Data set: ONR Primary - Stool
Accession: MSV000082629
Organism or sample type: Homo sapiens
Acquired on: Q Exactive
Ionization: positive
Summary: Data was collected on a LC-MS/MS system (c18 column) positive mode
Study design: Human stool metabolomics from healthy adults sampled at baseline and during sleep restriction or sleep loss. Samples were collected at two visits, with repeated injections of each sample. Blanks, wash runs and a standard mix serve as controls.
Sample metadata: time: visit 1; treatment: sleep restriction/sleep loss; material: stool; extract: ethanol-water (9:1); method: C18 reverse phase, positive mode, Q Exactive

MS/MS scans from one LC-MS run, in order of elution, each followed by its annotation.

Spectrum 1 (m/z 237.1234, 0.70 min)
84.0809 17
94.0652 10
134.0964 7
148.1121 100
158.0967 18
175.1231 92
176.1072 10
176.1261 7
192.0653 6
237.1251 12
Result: The ion is C12H17N2O3+. (p = 1.00).
Peak assignments: 237.1251 = C12H17N2O3+ precursor; 192.0653 = C10H10NO3+ (loss of C2H7N); 176.1072 = C11H14NO+ (loss of CH3NO2); 175.1231 = C11H15N2+ (loss of CH2O3); 158.0967 = C11H12N+ (loss of CH5NO3); 148.1121 = C10H14N+ (loss of C2H3NO3); 134.0964 = C9H12N+; 94.0652 = C6H8N+; 84.0809 = C5H10N+

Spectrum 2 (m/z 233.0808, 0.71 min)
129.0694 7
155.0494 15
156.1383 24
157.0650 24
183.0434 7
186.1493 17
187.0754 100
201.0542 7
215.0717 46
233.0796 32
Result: The ion is C13H13O4+. (p = 1.00).
Possible structures for C13H12O4 [M+H]+ (probability): 0.19 COc1cc2c(cc1O)C1=CC(=O)OC1CC2; 0.08 methyl 4-[(2R)-6-oxo-2,3-dihydropyran-2-yl]benzoate, COC(=O)c1ccc(C2CC=CC(=O)O2)cc1; 0.06 2-methoxy-3-(2-hydroxyethyl)-1,4-naphthoquinone, COC1=C(CCO)C(=O)c2ccccc2C1=O; 0.67 not listed
Peak assignments: 233.0796 = C13H13O4+ precursor; 201.0542 = C12H9O3+ (loss of CH4O); 187.0754 = C12H11O2+ (loss of CH2O2); 183.0434 = C12H7O2+ (loss of CH6O2); 157.0650 = C11H9O+ (loss of C2H4O3); 155.0494 = C11H7O+ (loss of C2H6O3); 129.0694 = C10H9+

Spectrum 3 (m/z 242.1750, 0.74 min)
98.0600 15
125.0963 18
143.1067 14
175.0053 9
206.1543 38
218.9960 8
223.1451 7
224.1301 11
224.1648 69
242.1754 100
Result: The ion is C13H24NO3+. (p = 0.97).
Peak assignments: 242.1754 = C13H24NO3+ precursor; 224.1648 = C13H22NO2+ (loss of H2O); 206.1543 = C13H20NO+ (loss of 2 H2O); 143.1067 = C8H15O2+ (loss of C5H9NO); 98.0600 = C5H8NO+
